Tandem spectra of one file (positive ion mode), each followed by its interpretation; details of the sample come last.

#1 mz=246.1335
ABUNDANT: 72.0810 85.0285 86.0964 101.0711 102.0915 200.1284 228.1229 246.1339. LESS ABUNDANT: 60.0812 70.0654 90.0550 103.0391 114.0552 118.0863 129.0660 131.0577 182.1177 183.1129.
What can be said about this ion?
acylcarnitine; CAR 4:1;O; C11H19NO5; [M+H]+. Elutes at 23 s.
Peaks: 246.1339 C11H20NO5+ (precursor) | 228.1229 C11H18NO4+ (H2O lost) | 200.1284 C10H18NO3+ (CH2O2 lost) | 182.1177 C10H16NO2+ (CH2O2 + H2O lost) | 118.0863 C5H12NO2+ | 114.0552 C5H8NO2+ | 103.0391 C4H7O3+ | 102.0915 C5H12NO+ | 90.0550 C3H8NO2+ | 86.0964 C5H12N+ | 85.0285 C4H5O2+ | 72.0810 C4H10N+ | 70.0654 C4H8N+ | 60.0812 C3H10N+

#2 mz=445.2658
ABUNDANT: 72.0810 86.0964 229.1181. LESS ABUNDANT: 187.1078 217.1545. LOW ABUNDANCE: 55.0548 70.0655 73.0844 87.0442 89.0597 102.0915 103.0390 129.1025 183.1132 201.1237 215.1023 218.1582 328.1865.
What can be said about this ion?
C20H37N4O7+; most likely C20H36N4O7 as [M+H]+. No structure assigned. Class: Polypeptides. Estimated probability 0.97. Elutes at 150 s.
Peaks: 328.1865 C15H26N3O5+ | 229.1181 C10H17N2O4+ | 217.1545 C10H21N2O3+ | 215.1023 C9H15N2O4+ | 201.1237 C9H17N2O3+ | 187.1078 C8H15N2O3+ | 183.1132 C9H15N2O2+ | 129.1025 C6H13N2O+ | 103.0390 C4H7O3+ | 102.0915 C5H12NO+ | 89.0597 C4H9O2+ | 86.0964 C5H12N+ | 72.0810 C4H10N+ | 55.0548 C4H7+
Possible structures for C20H36N4O7 [M+H]+ (probability): CC(C)CC(N)C(=O)NC(CC(=O)O)C(=O)NC(C(=O)NC(C(=O)O)C(C)C)C(C)C (in silico) (7%) | CCC(C)C(N)C(=O)NC(CC(=O)O)C(=O)NC(C(=O)NC(C(=O)O)C(C)C)C(C)C (in silico) (4%) | something else (89%)

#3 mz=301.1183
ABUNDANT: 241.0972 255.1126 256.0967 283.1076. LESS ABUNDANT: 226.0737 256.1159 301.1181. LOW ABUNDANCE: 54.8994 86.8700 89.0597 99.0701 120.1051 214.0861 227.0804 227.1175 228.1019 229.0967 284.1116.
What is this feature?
C16H17N2O4+; most likely C16H16N2O4 as [M+H]+. No structure assigned. Estimated probability 0.85. Elutes at 181 s.
Peaks: 301.1181 C16H17N2O4+ (precursor) | 283.1076 C16H15N2O3+ (H2O lost) | 256.0967 C15H14NO3+ (CH3NO lost) | 255.1126 C15H15N2O2+ (CH2O2 lost) | 241.0972 C14H13N2O2+ (C2H4O2 lost) | 229.0967 C13H13N2O2+ (C3H4O2 lost) | 228.1019 C14H14NO2+ (C2H3NO2 lost) | 227.1175 C14H15N2O+ (C2H2O3 lost) | 226.0737 C13H10N2O2+• | 214.0861 C13H12NO2+ (C3H5NO2 lost)
Possible structures for C16H16N2O4 [M+H]+ (probability): CCc1cc(=O)n(C)c2c1C(=O)C1=C(NC(O)C=C1C)C2=O (6%) | CCN1C2=C(C(=O)c3c(C)cc(=O)[nH]c3C2=O)C(C)=CC1O (4%) | something else (90%)

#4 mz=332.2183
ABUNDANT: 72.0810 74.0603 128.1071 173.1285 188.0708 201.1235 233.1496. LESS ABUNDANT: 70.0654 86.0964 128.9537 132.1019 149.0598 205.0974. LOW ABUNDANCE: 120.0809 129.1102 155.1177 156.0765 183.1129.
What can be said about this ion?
C15H30N3O5+; most likely C15H29N3O5 as [M+H]+. No structure assigned. Estimated probability 0.95. Elutes at 140 s.
Peaks: 233.1496 C10H21N2O4+ (C5H9NO lost) | 201.1235 C9H17N2O3+ | 183.1129 C9H15N2O2+ | 173.1285 C8H17N2O2+ | 156.0765 C6H10N3O2+ | 155.1177 C8H15N2O+ | 149.0598 C9H9O2+ | 132.1019 C6H14NO2+ | 128.1071 C7H14NO+ | 120.0809 C8H10N+ | 86.0964 C5H12N+ | 74.0603 C3H8NO+ | 72.0810 C4H10N+ | 70.0654 C4H8N+
Possible structures for C15H29N3O5 [M+H]+ (probability): Val-Thr-Leu, CC(C)CC(NC(=O)C(NC(=O)C(N)C(C)C)C(C)O)C(=O)O (12%) | Val-Thr-Ile, CCC(C)C(NC(=O)C(NC(=O)C(N)C(C)C)C(C)O)C(=O)O (5%) | something else (83%)

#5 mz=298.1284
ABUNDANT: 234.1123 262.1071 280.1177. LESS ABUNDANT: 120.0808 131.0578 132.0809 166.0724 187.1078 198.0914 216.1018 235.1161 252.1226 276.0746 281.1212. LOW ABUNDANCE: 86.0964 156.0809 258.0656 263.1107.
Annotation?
C14H20NO6+; most likely C14H19NO6 as [M+H]+. No structure assigned. Estimated probability 0.94. Elutes at 34 s.
Peaks: 280.1177 C14H18NO5+ (H2O lost) | 262.1071 C14H16NO4+ (2 H2O lost) | 252.1226 C13H18NO4+ (CH2O2 lost) | 234.1123 C13H16NO3+ (CH2O2 + H2O lost) | 216.1018 C13H14NO2+ (CH6O4 lost) | 198.0914 C13H12NO+ | 156.0809 C11H10N+ | 132.0809 C9H10N+ | 120.0808 C8H10N+ | 86.0964 C5H12N+
Possible structures for C14H19NO6 [M+H]+ (probability): O=C(O)C(Cc1ccccc1)NCC1(O)OCC(O)C1O (24%) | O=C(O)C(Cc1ccccc1)NCC(=O)C(O)C(O)CO (19%) | something else (57%)

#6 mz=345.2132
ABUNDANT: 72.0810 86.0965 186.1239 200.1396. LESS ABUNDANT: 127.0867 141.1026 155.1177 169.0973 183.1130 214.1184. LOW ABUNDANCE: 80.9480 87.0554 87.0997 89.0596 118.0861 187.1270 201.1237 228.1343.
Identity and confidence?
C15H29N4O5+; most likely C15H28N4O5 as [M+H]+. No structure assigned. Estimated probability 0.99. Elutes at 126 s.
Peaks: 228.1343 C10H18N3O3+ | 214.1184 C9H16N3O3+ | 201.1237 C9H17N2O3+ | 200.1396 C9H18N3O2+ | 186.1239 C8H16N3O2+ | 183.1130 C9H15N2O2+ | 169.0973 C8H13N2O2+ | 155.1177 C8H15N2O+ | 141.1026 C7H13N2O+ | 127.0867 C6H11N2O+ | 118.0861 C5H12NO2+ | 89.0596 C4H9O2+ | 87.0554 C3H7N2O+ | 86.0965 C5H12N+ | 72.0810 C4H10N+

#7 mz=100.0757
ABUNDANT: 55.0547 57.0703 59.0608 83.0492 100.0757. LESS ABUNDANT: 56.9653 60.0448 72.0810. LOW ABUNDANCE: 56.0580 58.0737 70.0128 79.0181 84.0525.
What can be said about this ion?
The ion is C5H10NO+. Estimated probability 1.00. Elutes at 191 s.
Peaks: 100.0757 C5H10NO+ (precursor) | 83.0492 C5H7O+ (NH3 lost) | 72.0810 C4H10N+ (CO lost) | 60.0448 C2H6NO+ (C3H4 lost) | 57.0703 C4H9+ (HNCO lost) | 55.0547 C4H7+ (CH3NO lost)

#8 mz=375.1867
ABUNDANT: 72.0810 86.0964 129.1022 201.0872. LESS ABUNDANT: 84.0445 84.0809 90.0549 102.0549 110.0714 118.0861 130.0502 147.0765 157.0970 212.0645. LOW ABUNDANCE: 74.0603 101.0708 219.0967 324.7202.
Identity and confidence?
C15H27N4O7+; most likely C15H26N4O7 as [M+H]+. No structure assigned. Class: Polypeptides. Estimated probability 0.95. Elutes at 29 s.
Peaks: 219.0967 C8H15N2O5+ | 201.0872 C8H13N2O4+ | 157.0970 C7H13N2O2+ | 147.0765 C5H11N2O3+ | 130.0502 C5H8NO3+ | 129.1022 C6H13N2O+ | 118.0861 C5H12NO2+ | 110.0714 C5H8N3+ | 102.0549 C4H8NO2+ | 101.0708 C4H9N2O+ | 90.0549 C3H8NO2+ | 86.0964 C5H12N+ | 84.0809 C5H10N+ | 84.0445 C4H6NO+ | 74.0603 C3H8NO+ | 72.0810 C4H10N+
Possible structures for C15H26N4O7 [M+H]+ (probability): CC(NC(=O)C(NC(=O)CN)C(C)C)C(=O)NC(CCC(=O)O)C(=O)O (16%) | CC(NC(=O)C(CCC(=O)O)NC(=O)C(NC(=O)CN)C(C)C)C(=O)O (in silico) (5%) | something else (79%)

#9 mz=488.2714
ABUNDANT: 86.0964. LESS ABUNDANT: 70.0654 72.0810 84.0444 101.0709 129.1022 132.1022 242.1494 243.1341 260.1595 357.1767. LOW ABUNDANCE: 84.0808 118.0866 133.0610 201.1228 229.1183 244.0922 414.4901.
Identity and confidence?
C21H38N5O8+; most likely C21H37N5O8 as [M+H]+. No structure assigned. Estimated probability 0.93. Elutes at 139 s.
Peaks: 357.1767 C15H25N4O6+ | 244.0922 C9H14N3O5+ | 243.1341 C11H19N2O4+ | 242.1494 C11H20N3O3+ | 229.1183 C10H17N2O4+ | 201.1228 C9H17N2O3+ | 133.0610 C4H9N2O3+ | 132.1022 C6H14NO2+ | 129.1022 C6H13N2O+ | 118.0866 C5H12NO2+ | 101.0709 C4H9N2O+ | 86.0964 C5H12N+ | 84.0808 C5H10N+ | 84.0444 C4H6NO+ | 72.0810 C4H10N+ | 70.0654 C4H8N+

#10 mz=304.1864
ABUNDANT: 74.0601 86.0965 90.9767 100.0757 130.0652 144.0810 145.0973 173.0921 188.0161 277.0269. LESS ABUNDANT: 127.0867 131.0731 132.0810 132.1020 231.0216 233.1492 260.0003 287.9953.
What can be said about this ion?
The ion is C13H26N3O5+. Estimated probability 0.99. Elutes at 62 s.
Peaks: 233.1492 C10H21N2O4+ (C3H5NO lost) | 173.0921 C7H13N2O3+ | 145.0973 C6H13N2O2+ | 144.0810 C10H10N+ | 132.1020 C6H14NO2+ | 132.0810 C9H10N+ | 131.0731 C9H9N+• | 130.0652 C9H8N+ | 127.0867 C6H11N2O+ | 100.0757 C5H10NO+ | 86.0965 C5H12N+ | 74.0601 C3H8NO+

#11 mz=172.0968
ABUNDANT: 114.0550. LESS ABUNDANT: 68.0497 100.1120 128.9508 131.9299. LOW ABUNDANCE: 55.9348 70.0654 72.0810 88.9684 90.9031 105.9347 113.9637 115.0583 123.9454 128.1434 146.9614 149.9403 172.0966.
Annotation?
C8H14NO3+; most likely C8H13NO3 as [M+H]+. No structure assigned. Estimated probability 0.96. Elutes at 19 s.
Peaks: 172.0966 C8H14NO3+ (precursor) | 114.0550 C5H8NO2+ (C3H6O lost) | 100.1120 C6H14N+ (C2O3 lost) | 72.0810 C4H10N+ | 70.0654 C4H8N+ | 68.0497 C4H6N+
Possible structures for C8H13NO3 [M+H]+ (probability): CC(=O)CC1CCC(C(=O)O)N1 (in silico) (15%) | something else (85%)

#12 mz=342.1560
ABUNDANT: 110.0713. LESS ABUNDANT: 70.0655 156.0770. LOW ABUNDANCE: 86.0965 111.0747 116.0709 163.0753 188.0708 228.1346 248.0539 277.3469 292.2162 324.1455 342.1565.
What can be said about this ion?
The ion is C17H20N5O3+. Class: Carboxylic acids and derivatives. Estimated probability 1.00. Elutes at 39 s.
Peaks: 342.1565 C17H20N5O3+ (precursor) | 324.1455 C17H18N5O2+ (H2O lost) | 188.0708 C11H10NO2+ | 156.0770 C6H10N3O2+ | 116.0709 C5H10NO2+ | 110.0713 C5H8N3+ | 86.0965 C5H12N+ | 70.0655 C4H8N+

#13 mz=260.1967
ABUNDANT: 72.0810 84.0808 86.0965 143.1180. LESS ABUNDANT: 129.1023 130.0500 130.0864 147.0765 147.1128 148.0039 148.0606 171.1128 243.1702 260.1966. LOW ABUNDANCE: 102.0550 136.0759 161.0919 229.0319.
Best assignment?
C12H26N3O3+; most likely C12H25N3O3 as [M+H]+. No structure assigned. Estimated probability 0.95. Elutes at 22 s.
Peaks: 260.1966 C12H26N3O3+ (precursor) | 243.1702 C12H23N2O3+ (NH3 lost) | 171.1128 C8H15N2O2+ (C4H11NO lost) | 161.0919 C6H13N2O3+ (C6H13N lost) | 147.1128 C6H15N2O2+ | 147.0765 C5H11N2O3+ | 143.1180 C7H15N2O+ | 136.0759 C8H10NO+ | 130.0864 C6H12NO2+ | 130.0500 C5H8NO3+ | 129.1023 C6H13N2O+ | 102.0550 C4H8NO2+ | 86.0965 C5H12N+ | 84.0808 C5H10N+ | 72.0810 C4H10N+
Possible structures for C12H25N3O3 [M+H]+ (probability): isoleucyl-lysine, CCC(C)C(N)C(=O)NC(CCCCN)C(=O)O (17%) | leucyllysine, CC(C)CC(N)C(=O)NC(CCCCN)C(=O)O (10%) | H-Lys-Leu-OH, CC(C)CC(NC(=O)C(N)CCCCN)C(=O)O (4%) | Lysyl-Isoleucine, CCC(C)C(NC(=O)C(N)CCCCN)C(=O)O (4%) | something else (65%)

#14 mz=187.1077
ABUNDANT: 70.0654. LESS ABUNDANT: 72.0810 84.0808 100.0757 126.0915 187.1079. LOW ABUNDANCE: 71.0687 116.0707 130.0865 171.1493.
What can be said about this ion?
C8H15N2O3+; most likely C8H14N2O3 as [M+H]+. No structure assigned. Class: Carboxylic acids and derivatives. Estimated probability 0.92. Elutes at 16 s.
Peaks: 187.1079 C8H15N2O3+ (precursor) | 126.0915 C7H12NO+ (CH3NO2 lost) | 116.0707 C5H10NO2+ (C3H5NO lost) | 100.0757 C5H10NO+ (C3H5NO2 lost) | 84.0808 C5H10N+ | 72.0810 C4H10N+ | 70.0654 C4H8N+
Possible structures for C8H14N2O3 [M+H]+ (probability): H-pro-ala-oh, CC(NC(=O)C1CCCN1)C(=O)O (10%) | something else (90%)

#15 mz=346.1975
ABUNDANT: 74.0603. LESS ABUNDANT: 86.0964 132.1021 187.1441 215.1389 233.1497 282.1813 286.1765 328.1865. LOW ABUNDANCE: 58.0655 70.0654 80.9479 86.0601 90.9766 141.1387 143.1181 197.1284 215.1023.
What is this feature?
C15H28N3O6+; most likely C15H27N3O6 as [M+H]+. No structure assigned. Estimated probability 0.96. Elutes at 147 s.
Peaks: 328.1865 C15H26N3O5+ (H2O lost) | 286.1765 C13H24N3O4+ (C2H4O2 lost) | 282.1813 C14H24N3O3+ (CH2O2 + H2O lost) | 233.1497 C10H21N2O4+ | 215.1389 C10H19N2O3+ | 215.1023 C9H15N2O4+ | 197.1284 C10H17N2O2+ | 187.1441 C9H19N2O2+ | 143.1181 C7H15N2O+ | 141.1387 C8H17N2+ | 132.1021 C6H14NO2+ | 86.0964 C5H12N+ | 86.0601 C4H8NO+ | 74.0603 C3H8NO+ | 70.0654 C4H8N+ | 58.0655 C3H8N+

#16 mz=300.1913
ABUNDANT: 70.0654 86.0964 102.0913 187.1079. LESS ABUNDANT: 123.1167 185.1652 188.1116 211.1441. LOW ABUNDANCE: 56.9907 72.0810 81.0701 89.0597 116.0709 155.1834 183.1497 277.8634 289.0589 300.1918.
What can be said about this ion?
C14H26N3O4+; most likely C14H25N3O4 as [M+H]+. No structure assigned. Estimated probability 0.98. Elutes at 46 s.
Peaks: 300.1918 C14H26N3O4+ (precursor) | 211.1441 C11H19N2O2+ (C3H7NO2 lost) | 187.1079 C8H15N2O3+ | 185.1652 C10H21N2O+ | 183.1497 C10H19N2O+ | 123.1167 C9H15+ | 116.0709 C5H10NO2+ | 102.0913 C5H12NO+ | 86.0964 C5H12N+ | 81.0701 C6H9+ | 72.0810 C4H10N+ | 70.0654 C4H8N+
Possible structures for C14H25N3O4 [M+H]+ (probability): Ile-Pro-Ala, CCC(C)C(N)C(=O)N1CCCC1C(=O)NC(C)C(=O)O (17%) | Leu-Pro-Ala, CC(C)CC(N)C(=O)N1CCCC1C(=O)NC(C)C(=O)O (3%) | something else (80%)

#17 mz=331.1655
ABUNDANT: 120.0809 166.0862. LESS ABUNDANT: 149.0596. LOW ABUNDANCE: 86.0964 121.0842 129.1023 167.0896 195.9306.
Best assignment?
The ion is C18H23N2O4+. Estimated probability 1.00. Elutes at 31 s.
Peaks: 166.0862 C9H12NO2+ | 149.0596 C9H9O2+ | 120.0809 C8H10N+ | 86.0964 C5H12N+

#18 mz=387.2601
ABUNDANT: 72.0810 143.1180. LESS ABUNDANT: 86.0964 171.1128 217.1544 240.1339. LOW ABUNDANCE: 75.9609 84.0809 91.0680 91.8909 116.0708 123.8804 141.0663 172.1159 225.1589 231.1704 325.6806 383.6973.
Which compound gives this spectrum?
C18H35N4O5+; most likely C18H34N4O5 as [M+H]+. No structure assigned. Estimated probability 0.96. Elutes at 134 s.
Peaks: 240.1339 C11H18N3O3+ | 231.1704 C11H23N2O3+ | 225.1589 C12H21N2O2+ | 217.1544 C10H21N2O3+ | 171.1128 C8H15N2O2+ | 143.1180 C7H15N2O+ | 141.0663 C6H9N2O2+ | 116.0708 C5H10NO2+ | 86.0964 C5H12N+ | 84.0809 C5H10N+ | 72.0810 C4H10N+

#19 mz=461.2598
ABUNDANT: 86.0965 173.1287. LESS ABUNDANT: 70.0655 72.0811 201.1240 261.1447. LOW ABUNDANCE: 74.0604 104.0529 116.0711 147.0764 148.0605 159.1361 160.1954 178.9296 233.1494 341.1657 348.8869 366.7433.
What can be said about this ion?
C20H37N4O8+; most likely C20H36N4O8 as [M+H]+. No structure assigned. Estimated probability 0.95. Elutes at 142 s.
Peaks: 341.1657 C11H25N4O8+ | 261.1447 C11H21N2O5+ | 233.1494 C10H21N2O4+ | 201.1240 C9H17N2O3+ | 173.1287 C8H17N2O2+ | 148.0605 C5H10NO4+ | 147.0764 C5H11N2O3+ | 116.0711 C5H10NO2+ | 86.0965 C5H12N+ | 74.0604 C3H8NO+ | 72.0811 C4H10N+ | 70.0655 C4H8N+

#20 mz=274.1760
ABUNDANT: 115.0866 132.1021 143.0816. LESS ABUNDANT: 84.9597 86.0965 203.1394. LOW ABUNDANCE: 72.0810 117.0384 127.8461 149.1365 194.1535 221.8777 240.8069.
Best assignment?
C12H24N3O4+; most likely C12H23N3O4 as [M+H]+. No structure assigned. Estimated probability 0.98. Elutes at 57 s.
Peaks: 203.1394 C9H19N2O3+ (C3H5NO lost) | 143.0816 C6H11N2O2+ | 132.1021 C6H14NO2+ | 115.0866 C5H11N2O+ | 86.0965 C5H12N+ | 72.0810 C4H10N+
Possible structures for C12H23N3O4 [M+H]+ (probability): Ala-Ala-Leu, CC(C)CC(NC(=O)C(C)NC(=O)C(C)N)C(=O)O (19%) | Ala-Ala-Ile, CCC(C)C(NC(=O)C(C)NC(=O)C(C)N)C(=O)O (14%) | something else (67%)

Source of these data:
Source: Mus sp.
MS platform: Q Exactive
Material: small intestine lumen contents
Data set: Mice GI lumen contents
Keywords: Metabolomics, Mice, Mice GI contents
